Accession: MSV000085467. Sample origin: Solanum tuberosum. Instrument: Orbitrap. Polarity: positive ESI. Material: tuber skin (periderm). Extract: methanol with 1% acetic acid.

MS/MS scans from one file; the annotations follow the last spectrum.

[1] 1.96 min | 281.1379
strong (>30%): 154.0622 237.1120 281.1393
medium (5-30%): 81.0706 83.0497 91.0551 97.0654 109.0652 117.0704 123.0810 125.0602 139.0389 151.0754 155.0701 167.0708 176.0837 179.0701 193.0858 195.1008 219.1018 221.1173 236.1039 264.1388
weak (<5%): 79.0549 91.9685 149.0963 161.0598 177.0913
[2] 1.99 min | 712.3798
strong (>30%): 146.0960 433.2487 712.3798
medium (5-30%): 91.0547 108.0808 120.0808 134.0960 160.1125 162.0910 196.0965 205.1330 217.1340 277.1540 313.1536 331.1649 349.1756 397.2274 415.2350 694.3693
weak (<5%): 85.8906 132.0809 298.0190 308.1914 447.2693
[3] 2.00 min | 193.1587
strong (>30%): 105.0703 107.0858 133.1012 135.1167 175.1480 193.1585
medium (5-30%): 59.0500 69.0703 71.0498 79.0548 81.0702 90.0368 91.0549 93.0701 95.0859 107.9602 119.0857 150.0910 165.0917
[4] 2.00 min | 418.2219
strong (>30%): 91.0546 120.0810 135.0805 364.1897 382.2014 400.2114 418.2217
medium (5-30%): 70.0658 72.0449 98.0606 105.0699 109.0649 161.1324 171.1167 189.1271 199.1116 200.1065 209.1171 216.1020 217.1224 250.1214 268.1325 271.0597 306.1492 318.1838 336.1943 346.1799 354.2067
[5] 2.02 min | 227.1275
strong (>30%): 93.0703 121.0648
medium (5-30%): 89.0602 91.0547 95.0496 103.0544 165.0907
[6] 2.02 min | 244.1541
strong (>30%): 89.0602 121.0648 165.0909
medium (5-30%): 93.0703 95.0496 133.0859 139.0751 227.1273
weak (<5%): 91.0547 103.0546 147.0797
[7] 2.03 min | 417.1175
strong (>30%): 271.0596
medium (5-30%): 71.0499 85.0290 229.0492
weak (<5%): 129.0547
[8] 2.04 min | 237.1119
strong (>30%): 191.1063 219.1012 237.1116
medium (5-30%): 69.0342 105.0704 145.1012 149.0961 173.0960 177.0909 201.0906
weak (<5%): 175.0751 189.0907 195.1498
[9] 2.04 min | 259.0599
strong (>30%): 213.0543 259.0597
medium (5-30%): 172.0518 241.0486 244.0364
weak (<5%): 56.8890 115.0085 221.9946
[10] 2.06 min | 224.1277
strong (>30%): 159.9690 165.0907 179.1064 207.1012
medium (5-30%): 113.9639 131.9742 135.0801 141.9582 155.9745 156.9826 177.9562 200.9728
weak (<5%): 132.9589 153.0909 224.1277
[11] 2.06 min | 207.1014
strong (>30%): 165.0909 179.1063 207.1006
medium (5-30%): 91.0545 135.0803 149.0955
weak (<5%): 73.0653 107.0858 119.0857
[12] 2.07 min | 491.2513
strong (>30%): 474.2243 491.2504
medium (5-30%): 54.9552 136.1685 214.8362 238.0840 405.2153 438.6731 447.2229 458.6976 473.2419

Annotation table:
1 (281.1379): Composition C15H21O5+; not identified further.
Peak formulas, by exact mass: 79.0549: C6H7+; 81.0706: C6H9+; 83.0497: C5H7O+ (loss of C10H14O4); 91.0551: C7H7+ (loss of C8H14O5); 97.0654: C6H9O+ (loss of C9H12O4); 109.0652: C7H9O+ (loss of C8H12O4); 117.0704: C9H9+ (loss of C6H12O5); 123.0810: C8H11O+ (loss of C7H10O4); 125.0602: C7H9O2+ (loss of C8H12O3); 139.0389: C7H7O3+ (loss of C8H14O2); 149.0963: C10H13O+ (loss of C5H8O4); 151.0754: C9H11O2+ (loss of C6H10O3); 154.0622: C8H10O3+•; 155.0701: C8H11O3+ (loss of C7H10O2); 161.0598: C10H9O2+ (loss of C5H12O3); 167.0708: C9H11O3+ (loss of C6H10O2); 176.0837: C11H12O2+•; 177.0913: C11H13O2+ (loss of C4H8O3); 179.0701: C10H11O3+ (loss of C5H10O2); 193.0858: C11H13O3+ (loss of C4H8O2); 219.1018: C13H15O3+ (loss of C2H6O2); 221.1173: C13H17O3+ (loss of C2H4O2); 237.1120: C13H17O4+ (loss of C2H4O); 281.1393: C15H21O5+ precursor
2 (712.3798): Formula only (level 4): C37H48F3N7O4, [M+H]+.
Peak formulas, by exact mass: 108.0808: C7H10N+; 120.0808: C8H10N+; 132.0809: C9H10N+; 134.0960: C9H12N+; 146.0960: C10H12N+; 160.1125: C11H14N+; 217.1340: C13H17N2O+; 313.1536: C16H20F3N2O+; 397.2274: C27H29N2O+; 694.3693: C37H47F3N7O3+ (loss of H2O); 712.3798: C37H49F3N7O4+ precursor
3 (193.1587): Composition C13H21O+; not identified further.
Peak formulas, by exact mass: 59.0500: C3H7O+ (loss of C10H14); 69.0703: C5H9+ (loss of C8H12O); 71.0498: C4H7O+ (loss of C9H14); 79.0548: C6H7+ (loss of C7H14O); 81.0702: C6H9+ (loss of C7H12O); 91.0549: C7H7+ (loss of C6H14O); 93.0701: C7H9+ (loss of C6H12O); 95.0859: C7H11+ (loss of C6H10O); 105.0703: C8H9+ (loss of C5H12O); 107.0858: C8H11+ (loss of C5H10O); 119.0857: C9H11+ (loss of C4H10O); 133.1012: C10H13+ (loss of C3H8O); 135.1167: C10H15+ (loss of C3H6O); 175.1480: C13H19+ (loss of H2O); 193.1585: C13H21O+ precursor
4 (418.2219): Composition C23H32NO6+; not identified further.
Peak formulas, by exact mass: 70.0658: C4H8N+; 72.0449: C3H6NO+; 91.0546: C7H7+; 98.0606: C5H8NO+; 105.0699: C8H9+; 109.0649: C7H9O+; 120.0810: C8H10N+; 135.0805: C9H11O+; 161.1324: C12H17+; 171.1167: C13H15+; 189.1271: C13H17O+; 199.1116: C14H15O+; 200.1065: C13H14NO+; 209.1171: C12H17O3+; 216.1020: C13H14NO2+; 217.1224: C14H17O2+; 306.1492: C20H20NO2+ (loss of C3H12O4); 336.1943: C19H28O5+•; 346.1799: C23H24NO2+ (loss of H8O4); 354.2067: C22H28NO3+ (loss of CH2O2 + H2O); 364.1897: C20H28O6+•; 382.2014: C23H28NO4+ (loss of 2 H2O); 400.2114: C23H30NO5+ (loss of H2O); 418.2217: C23H32NO6+ precursor
5 (227.1275): Best ion formula, uncertain: C12H19O4+.
Peak formulas, by exact mass: 89.0602: C4H9O2+ (loss of C8H10O2); 91.0547: C7H7+ (loss of C5H12O4); 93.0703: C7H9+ (loss of C5H10O4); 95.0496: C6H7O+ (loss of C6H12O3); 103.0544: C8H7+ (loss of C4H12O4); 121.0648: C8H9O+ (loss of C4H10O3); 165.0907: C10H13O2+ (loss of C2H6O2)
6 (244.1541): Composition C12H22NO4+; not identified further. Class: Phenol ethers.
Peak formulas, by exact mass: 89.0602: C4H9O2+ (loss of C8H13NO2); 91.0547: C7H7+ (loss of C5H15NO4); 93.0703: C7H9+ (loss of C5H13NO4); 95.0496: C6H7O+ (loss of C6H15NO3); 103.0546: C8H7+ (loss of C4H15NO4); 121.0648: C8H9O+ (loss of C4H13NO3); 133.0859: C6H13O3+ (loss of C6H9NO); 139.0751: C8H11O2+ (loss of C4H11NO2); 165.0909: C10H13O2+ (loss of C2H9NO2)
7 (417.1175): C21H21O9+; most likely C21H20O9 as [M+H]+. No structure assigned.
Peak formulas, by exact mass: 71.0499: C4H7O+; 85.0290: C4H5O2+; 129.0547: C6H9O3+; 229.0492: C13H9O4+ (loss of C8H12O5); 271.0596: C15H11O5+ (loss of C6H10O4)
8 (237.1119): Composition C13H17O4+; not identified further.
Peak formulas, by exact mass: 69.0342: C4H5O+ (loss of C9H12O3); 105.0704: C8H9+ (loss of C5H8O4); 145.1012: C11H13+ (loss of C2H4O4); 149.0961: C10H13O+ (loss of C3H4O3); 173.0960: C12H13O+ (loss of CH2O2 + H2O); 175.0751: C11H11O2+ (loss of C2H6O2); 177.0909: C11H13O2+ (loss of C2H4O2); 189.0907: C12H13O2+ (loss of CH4O2); 191.1063: C12H15O2+ (loss of CH2O2); 201.0906: C13H13O2+ (loss of 2 H2O); 219.1012: C13H15O3+ (loss of H2O); 237.1116: C13H17O4+ precursor
9 (259.0599): C14H11O5+; most likely C14H10O5 as [M+H]+. No structure assigned.
Peak formulas, by exact mass: 172.0518: C11H8O2+•; 213.0543: C13H9O3+ (loss of CH2O2); 244.0364: C13H8O5+•; 259.0597: C14H11O5+ precursor
10 (224.1277): Composition C12H18NO3+; not identified further. Class: Benzene and substituted derivatives.
Peak formulas, by exact mass: 135.0801: C9H11O+ (loss of C3H7NO2); 153.0909: C9H13O2+ (loss of C3H5NO); 165.0907: C10H13O2+ (loss of C2H5NO); 179.1064: C11H15O2+ (loss of CH3NO); 207.1012: C12H15O3+ (loss of NH3); 224.1277: C12H18NO3+ precursor
11 (207.1014): Composition C12H15O3+; not identified further. Class: Phenylpropanoic acids.
Peak formulas, by exact mass: 73.0653: C4H9O+ (loss of C8H6O2); 91.0545: C7H7+ (loss of C5H8O3); 107.0858: C8H11+ (loss of C4H4O3); 119.0857: C9H11+ (loss of C3H4O3); 135.0803: C9H11O+ (loss of C3H4O2); 149.0955: C10H13O+ (loss of C2H2O2); 165.0909: C10H13O2+ (loss of C2H2O); 179.1063: C11H15O2+ (loss of CO); 207.1006: C12H15O3+ precursor
12 (491.2513): Composition C27H36N2NaO5+; not identified further. This ion alone may not settle the call.
Peak formulas, by exact mass: 238.0840: C13H13NNaO2+; 405.2153: C23H30N2NaO3+ (loss of C4H6O2); 473.2419: C27H34N2NaO4+ (loss of H2O); 474.2243: C27H33NNaO5+ (loss of NH3); 491.2504: C27H36N2NaO5+ precursor
